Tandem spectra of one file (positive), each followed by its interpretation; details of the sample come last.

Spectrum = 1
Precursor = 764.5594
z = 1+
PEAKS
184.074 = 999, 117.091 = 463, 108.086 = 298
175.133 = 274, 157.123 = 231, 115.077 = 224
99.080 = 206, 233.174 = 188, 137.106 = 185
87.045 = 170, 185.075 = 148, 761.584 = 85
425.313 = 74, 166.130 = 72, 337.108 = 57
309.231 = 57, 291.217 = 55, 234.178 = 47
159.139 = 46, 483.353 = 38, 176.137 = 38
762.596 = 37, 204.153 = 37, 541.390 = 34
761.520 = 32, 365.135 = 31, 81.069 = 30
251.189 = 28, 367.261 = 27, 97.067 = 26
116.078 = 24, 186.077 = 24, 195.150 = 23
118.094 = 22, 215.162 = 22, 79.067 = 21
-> ether phosphatidylcholine; PC O-36:6; C44H78NO7P; [M+H]+. Elutes at 9.6 min.
Annotated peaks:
233.174 C12H25O4+
175.133 C9H19O3+
159.139 C9H19O2+
157.123 C9H17O2+
117.091 C6H13O2+
115.077 C6H11O2+
99.080 C6H11O+
87.045 C4H7O2+

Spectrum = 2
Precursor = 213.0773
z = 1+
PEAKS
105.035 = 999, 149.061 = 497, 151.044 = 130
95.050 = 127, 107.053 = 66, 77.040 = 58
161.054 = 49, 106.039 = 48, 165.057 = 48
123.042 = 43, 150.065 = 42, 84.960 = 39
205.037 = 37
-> Likely formula C10H12O5 ([M+H]+, ion C10H13O5+). Elutes at 1.0 min.
Annotated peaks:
165.057 C9H9O3+
149.061 C9H9O2+
105.035 C7H5O+
95.050 C6H7O+
77.040 C6H5+

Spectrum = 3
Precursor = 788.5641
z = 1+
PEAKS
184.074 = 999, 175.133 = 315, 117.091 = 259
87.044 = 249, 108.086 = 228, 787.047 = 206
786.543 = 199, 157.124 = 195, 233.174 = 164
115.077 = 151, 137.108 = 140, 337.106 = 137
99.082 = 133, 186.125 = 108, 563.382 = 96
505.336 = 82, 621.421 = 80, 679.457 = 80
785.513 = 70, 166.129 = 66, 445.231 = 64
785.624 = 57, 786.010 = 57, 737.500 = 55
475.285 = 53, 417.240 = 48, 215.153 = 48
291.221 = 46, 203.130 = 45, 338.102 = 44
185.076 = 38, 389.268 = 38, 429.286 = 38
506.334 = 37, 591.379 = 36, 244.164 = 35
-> ether phosphatidylcholine; PC O-38:8; C46H78NO7P; [M+H]+. Only the total of carbons and double bonds is known. Elutes at 10.0 min.
Annotated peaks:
475.285 C24H44O7P+
445.231 C22H38O7P+
233.174 C12H25O4+
175.133 C9H19O3+
157.124 C9H17O2+
117.091 C6H13O2+
115.077 C6H11O2+
99.082 C6H11O+
87.044 C4H7O2+

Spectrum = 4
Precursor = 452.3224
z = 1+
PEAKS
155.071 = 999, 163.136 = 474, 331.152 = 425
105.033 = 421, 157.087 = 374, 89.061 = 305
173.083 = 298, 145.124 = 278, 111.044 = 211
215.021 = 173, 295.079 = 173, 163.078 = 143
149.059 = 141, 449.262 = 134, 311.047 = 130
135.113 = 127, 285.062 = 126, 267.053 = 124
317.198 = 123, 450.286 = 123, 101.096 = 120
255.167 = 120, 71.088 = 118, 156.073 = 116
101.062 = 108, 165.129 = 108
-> Ion formula C22H46NO8+; adduct and structure open. Elutes at 6.7 min.
Annotated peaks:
173.083 C8H13O4+
165.129 C11H17O+
157.087 C8H13O3+
155.071 C8H11O3+
149.059 C9H9O2+
145.124 C8H17O2+
111.044 C6H7O2+
105.033 C7H5O+
101.096 C6H13O+
101.062 C5H9O2+
89.061 C4H9O2+

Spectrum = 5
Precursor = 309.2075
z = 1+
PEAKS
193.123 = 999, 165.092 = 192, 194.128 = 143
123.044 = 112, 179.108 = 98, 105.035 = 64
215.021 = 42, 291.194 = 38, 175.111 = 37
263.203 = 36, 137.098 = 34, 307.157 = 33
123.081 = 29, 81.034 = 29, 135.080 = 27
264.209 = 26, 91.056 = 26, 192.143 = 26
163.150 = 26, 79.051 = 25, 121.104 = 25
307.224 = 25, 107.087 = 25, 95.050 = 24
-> Ion formula probably C18H29O4+. Elutes at 6.4 min.
Annotated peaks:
193.123 C12H17O2+
179.108 C11H15O2+
165.092 C10H13O2+
123.044 C7H7O2+
105.035 C7H5O+

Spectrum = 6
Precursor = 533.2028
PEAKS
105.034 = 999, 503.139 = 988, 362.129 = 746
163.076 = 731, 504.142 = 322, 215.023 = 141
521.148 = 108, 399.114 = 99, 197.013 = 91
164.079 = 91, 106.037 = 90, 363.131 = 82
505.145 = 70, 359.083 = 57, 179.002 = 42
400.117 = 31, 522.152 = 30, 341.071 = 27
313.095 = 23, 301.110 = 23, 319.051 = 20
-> No annotation. Elutes at 6.6 min.

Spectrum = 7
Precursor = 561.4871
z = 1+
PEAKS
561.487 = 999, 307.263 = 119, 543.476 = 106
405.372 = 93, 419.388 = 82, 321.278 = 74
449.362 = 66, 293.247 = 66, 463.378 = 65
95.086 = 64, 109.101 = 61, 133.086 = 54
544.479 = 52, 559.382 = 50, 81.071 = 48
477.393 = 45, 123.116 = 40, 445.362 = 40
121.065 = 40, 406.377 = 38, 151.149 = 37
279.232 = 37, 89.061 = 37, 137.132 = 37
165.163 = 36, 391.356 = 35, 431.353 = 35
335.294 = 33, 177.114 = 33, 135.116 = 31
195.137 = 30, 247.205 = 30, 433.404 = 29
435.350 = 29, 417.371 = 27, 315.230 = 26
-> Ion formula C36H65O4+; adduct and structure open. Class: Fatty Acyls. Elutes at 6.9 min.
Annotated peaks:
561.487 C36H65O4+ (precursor)
543.476 C36H63O3+
477.393 C30H53O4+
463.378 C29H51O4+
449.362 C28H49O4+
435.350 C27H47O4+
433.404 C29H53O2+
431.353 C28H47O3+
419.388 C28H51O2+
417.371 C28H49O2+
405.372 C27H49O2+
391.356 C26H47O2+
335.294 C22H39O2+
321.278 C21H37O2+
307.263 C20H35O2+
293.247 C19H33O2+
279.232 C18H31O2+
247.205 C17H27O+
195.137 C12H19O2+
165.163 C12H21+
151.149 C11H19+
137.132 C10H17+
135.116 C10H15+
123.116 C9H15+
121.065 C8H9O+
109.101 C8H13+
95.086 C7H11+
81.071 C6H9+

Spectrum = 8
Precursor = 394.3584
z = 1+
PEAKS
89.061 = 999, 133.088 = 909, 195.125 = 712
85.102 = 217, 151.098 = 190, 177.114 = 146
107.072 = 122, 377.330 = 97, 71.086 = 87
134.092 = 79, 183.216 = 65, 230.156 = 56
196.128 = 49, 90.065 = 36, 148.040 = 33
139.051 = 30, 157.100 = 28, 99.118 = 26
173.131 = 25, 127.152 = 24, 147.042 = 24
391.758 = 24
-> Likely formula C21H44O5 ([M+NH4]+, ion C21H48NO5+). Class: Organooxygen compounds. Elutes at 7.7 min.
Structure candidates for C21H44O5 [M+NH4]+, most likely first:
2-[2-[2-(2-tridecoxyethoxy)ethoxy]ethoxy]ethanol, CCCCCCCCCCCCCOCCOCCOCCOCCO 0.13
2-[2-[2-(2-tridecan-7-yloxyethoxy)ethoxy]ethoxy]ethanol, CCCCCCC(CCCCCC)OCCOCCOCCOCCO 0.06
CCCCCCCCCCCC(C)OCCOCCOCCOCCO (in silico) 0.04
something else 0.77
Annotated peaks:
377.330 C21H45O5+
151.098 C6H15O4+
107.072 C4H11O3+
85.102 C6H13+
71.086 C5H11+

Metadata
Organism or sample type: Homo sapiens
Mass spectrometer: maXis
Preparation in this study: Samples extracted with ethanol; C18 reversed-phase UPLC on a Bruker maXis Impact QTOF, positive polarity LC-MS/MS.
Method: C18 RP-UPLC maXis Impact positive mode
Material: oral cavity swab
Clinical group: healthy late preterm infant
Repository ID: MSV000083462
